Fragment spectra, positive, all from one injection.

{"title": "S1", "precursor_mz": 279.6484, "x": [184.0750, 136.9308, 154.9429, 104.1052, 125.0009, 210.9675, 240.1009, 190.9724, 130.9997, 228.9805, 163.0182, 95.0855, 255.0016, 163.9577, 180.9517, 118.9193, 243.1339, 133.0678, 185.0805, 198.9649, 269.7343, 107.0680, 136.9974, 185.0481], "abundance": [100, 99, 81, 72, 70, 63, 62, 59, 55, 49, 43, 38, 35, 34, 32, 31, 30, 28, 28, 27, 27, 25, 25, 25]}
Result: No confident match or formula. It comes off at 435 s.

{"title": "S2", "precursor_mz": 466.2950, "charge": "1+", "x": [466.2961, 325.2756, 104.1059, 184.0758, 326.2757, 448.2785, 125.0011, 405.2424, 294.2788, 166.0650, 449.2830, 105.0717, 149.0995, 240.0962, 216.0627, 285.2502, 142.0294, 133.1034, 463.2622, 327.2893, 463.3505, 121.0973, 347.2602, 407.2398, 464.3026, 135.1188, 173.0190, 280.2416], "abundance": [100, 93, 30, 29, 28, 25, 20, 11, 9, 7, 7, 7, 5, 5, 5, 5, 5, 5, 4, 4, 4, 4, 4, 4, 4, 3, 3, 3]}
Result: Ion formula C22H45NO7P+; adduct and structure open. Likely class: Glycerophospholipids. Estimated probability 1.00. It comes off at 440 s.
Peaks: 104.1059 = C5H14NO+; 125.0011 = C2H6O4P+; 166.0650 = C12H8N+; 184.0758 = C12H10NO+; 216.0627 = C5H15NO6P+; 294.2788 = C19H36NO+; 325.2756 = C20H37O3+; 327.2893 = C20H39O3+; 405.2424 = C20H38O6P+ (loss of C2H7NO); 466.2961 = C22H45NO7P+ precursor

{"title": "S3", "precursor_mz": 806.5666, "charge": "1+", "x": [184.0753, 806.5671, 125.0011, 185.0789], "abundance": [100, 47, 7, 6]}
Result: Ion C46H81NO8P+, likely [M+H]+ of C46H80NO8P; structure open. Likely class: Glycerophospholipids. Estimated probability 0.92. It comes off at 766 s.
Peaks: 125.0011 = C2H6O4P+; 806.5671 = C46H81NO8P+ precursor

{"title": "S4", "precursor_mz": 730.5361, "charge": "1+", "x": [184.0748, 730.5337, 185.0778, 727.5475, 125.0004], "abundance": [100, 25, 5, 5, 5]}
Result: Ion C40H77NO8P+, likely [M+H]+ of C40H76NO8P; structure open. Estimated probability 0.95. It comes off at 759 s.
Peaks: 125.0004 = C2H6O4P+; 730.5337 = C40H77NO8P+ precursor

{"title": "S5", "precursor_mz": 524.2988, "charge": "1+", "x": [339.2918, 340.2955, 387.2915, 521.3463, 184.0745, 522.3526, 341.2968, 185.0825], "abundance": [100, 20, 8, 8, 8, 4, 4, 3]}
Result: Ion formula C24H47NO9P+; adduct and structure open. Likely class: Glycerophospholipids. Estimated probability 1.00. It comes off at 447 s.
Peaks: 339.2918 = C21H39O3+

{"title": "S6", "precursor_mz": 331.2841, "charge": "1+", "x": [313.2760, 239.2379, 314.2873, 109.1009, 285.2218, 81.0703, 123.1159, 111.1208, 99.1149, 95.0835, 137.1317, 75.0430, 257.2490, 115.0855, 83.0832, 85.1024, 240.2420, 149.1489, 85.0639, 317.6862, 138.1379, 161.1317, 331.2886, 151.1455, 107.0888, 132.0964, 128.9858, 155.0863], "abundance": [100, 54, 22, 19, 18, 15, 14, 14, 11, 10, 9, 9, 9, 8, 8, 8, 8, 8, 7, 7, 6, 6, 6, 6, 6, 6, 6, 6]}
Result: Ion formula C19H39O4+; adduct and structure open. Estimated probability 0.98. It comes off at 564 s.
Peaks: 75.0430 = C3H7O2+; 81.0703 = C6H9+; 85.0639 = C5H9O+; 85.1024 = C6H13+; 109.1009 = C8H13+; 123.1159 = C9H15+; 137.1317 = C10H17+; 161.1317 = C12H17+; 239.2379 = C16H31O+ (loss of C3H8O3); 257.2490 = C16H33O2+ (loss of C3H6O2); 313.2760 = C19H37O3+ (loss of H2O); 331.2886 = C19H39O4+ precursor

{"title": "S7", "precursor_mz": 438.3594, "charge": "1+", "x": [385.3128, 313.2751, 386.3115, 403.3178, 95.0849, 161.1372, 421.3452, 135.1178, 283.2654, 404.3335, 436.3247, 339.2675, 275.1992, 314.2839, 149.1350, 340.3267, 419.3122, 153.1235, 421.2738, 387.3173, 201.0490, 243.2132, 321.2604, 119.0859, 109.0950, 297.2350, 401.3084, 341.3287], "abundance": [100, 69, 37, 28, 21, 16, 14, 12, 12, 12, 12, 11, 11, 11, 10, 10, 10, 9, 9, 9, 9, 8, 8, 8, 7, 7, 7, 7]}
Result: Ion formula C26H48NO4+; adduct and structure open. Estimated probability 0.96. It comes off at 517 s.
Structure candidates for C26H44O4 [M+NH4]+, most likely first: Obeticholic acid, CCC1C(O)C2C3CCC(C(C)CCC(=O)O)C3(C)CCC2C2(C)CCC(O)CC12 21%; COC(=O)CCC(C)C1CCC2C3C(CCC12C)C1(C)CCC(O)CC1CC3(C)O 13%; CCC1CC(O)CC2CC(O)C3C4CCC(C(C)CCC(=O)O)C4(C)CCC3C12C 8%; CCC1C(O)C2C(CCC3(C)C(C(C)CCC(=O)O)CCC23)C2C(C)CC(O)CC12 8%; COC(=O)CCCC(C)C1CCC2C3C(O)CC4CC(O)CCC4(C)C3CCC12C (in silico) 3%; not listed 47%
Peaks: 95.0849 = C7H11+; 119.0859 = C9H11+; 135.1178 = C10H15+; 283.2654 = C18H35O2+; 313.2751 = C19H37O3+; 321.2604 = C24H33+; 339.2675 = C24H35O+ (loss of C2H13NO3); 385.3128 = C26H41O2+ (loss of 2 H2O + NH3)

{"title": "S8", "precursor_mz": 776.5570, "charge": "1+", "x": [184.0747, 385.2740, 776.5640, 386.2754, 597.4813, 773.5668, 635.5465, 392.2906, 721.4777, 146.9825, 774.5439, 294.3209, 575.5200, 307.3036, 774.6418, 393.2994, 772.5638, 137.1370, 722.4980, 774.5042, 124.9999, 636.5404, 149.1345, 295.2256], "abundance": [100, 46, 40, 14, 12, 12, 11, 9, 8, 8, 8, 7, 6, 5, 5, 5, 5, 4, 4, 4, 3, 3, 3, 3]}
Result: Ion formula C45H79NO7P+; adduct and structure open. Likely class: Glycerophospholipids. Estimated probability 1.00. It comes off at 694 s.
Peaks: 392.2906 = C20H43NO4P+; 393.2994 = C24H41O4+; 635.5465 = C43H71O3+; 776.5640 = C45H79NO7P+ precursor

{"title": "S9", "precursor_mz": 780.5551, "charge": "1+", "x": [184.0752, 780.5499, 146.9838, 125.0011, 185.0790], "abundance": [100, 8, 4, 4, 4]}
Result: Ion C44H79NO8P+, likely [M+H]+ of C44H78NO8P; structure open. Likely class: Glycerophospholipids. Estimated probability 0.98. It comes off at 695 s.
Peaks: 146.9838 = C4H4O4P+; 780.5499 = C44H79NO8P+ precursor

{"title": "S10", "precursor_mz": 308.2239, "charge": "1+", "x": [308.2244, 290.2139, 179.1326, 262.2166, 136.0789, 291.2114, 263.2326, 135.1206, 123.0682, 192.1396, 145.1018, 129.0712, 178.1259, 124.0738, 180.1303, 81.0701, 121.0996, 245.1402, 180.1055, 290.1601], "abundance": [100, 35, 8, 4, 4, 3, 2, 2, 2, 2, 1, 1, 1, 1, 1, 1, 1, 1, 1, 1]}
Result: Ion C18H30NO3+, likely [M+H]+ of C18H29NO3; structure open. Estimated probability 0.94. It comes off at 253 s.
Peaks: 145.1018 = C11H13+; 192.1396 = C12H18NO+; 262.2166 = C17H28NO+ (loss of CH2O2); 290.2139 = C18H28NO2+ (loss of H2O); 308.2244 = C18H30NO3+ precursor

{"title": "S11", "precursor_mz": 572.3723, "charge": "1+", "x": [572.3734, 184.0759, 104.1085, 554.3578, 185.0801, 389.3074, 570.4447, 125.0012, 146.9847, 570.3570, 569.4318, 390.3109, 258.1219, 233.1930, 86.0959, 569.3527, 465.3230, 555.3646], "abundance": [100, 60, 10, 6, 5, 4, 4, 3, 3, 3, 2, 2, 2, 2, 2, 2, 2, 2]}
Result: [M+H]+ of LPC 22:4, C30H54NO7P. Estimated probability 0.94. It comes off at 479 s.
Peaks: 104.1085 = C5H14NO+; 125.0012 = C2H6O4P+; 146.9847 = C4H4O4P+; 184.0759 = C12H10NO+; 389.3074 = C25H41O3+; 554.3578 = C30H53NO6P+ (loss of H2O); 572.3734 = C30H55NO7P+ precursor

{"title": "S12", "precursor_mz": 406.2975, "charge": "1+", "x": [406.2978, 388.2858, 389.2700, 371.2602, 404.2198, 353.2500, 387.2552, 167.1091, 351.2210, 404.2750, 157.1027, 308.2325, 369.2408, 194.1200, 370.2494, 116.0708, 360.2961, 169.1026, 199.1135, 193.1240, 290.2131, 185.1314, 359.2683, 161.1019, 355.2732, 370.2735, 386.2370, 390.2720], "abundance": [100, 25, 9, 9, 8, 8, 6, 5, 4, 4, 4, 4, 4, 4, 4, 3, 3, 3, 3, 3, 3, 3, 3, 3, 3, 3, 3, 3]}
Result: Ion formula C24H40NO4+; adduct and structure open. Estimated probability 0.98. It comes off at 248 s.
Peaks: 116.0708 = C5H10NO2+; 157.1027 = C12H13+; 169.1026 = C13H13+; 185.1314 = C14H17+; 193.1240 = C12H17O2+; 199.1135 = C14H15O+; 290.2131 = C18H28NO2+; 353.2500 = C24H33O2+ (loss of 2 H2O + NH3); 370.2735 = C24H36NO2+ (loss of 2 H2O); 371.2602 = C24H35O3+ (loss of H2O + NH3); 388.2858 = C24H38NO3+ (loss of H2O); 389.2700 = C24H37O4+ (loss of NH3); 406.2978 = C24H40NO4+ precursor

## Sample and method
Species: Mus musculus
Acquired on: maXis
Preparation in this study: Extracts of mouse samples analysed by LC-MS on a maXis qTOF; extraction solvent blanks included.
This injection: model: MUP-uPA; genotype: Cd8a knockout
Study: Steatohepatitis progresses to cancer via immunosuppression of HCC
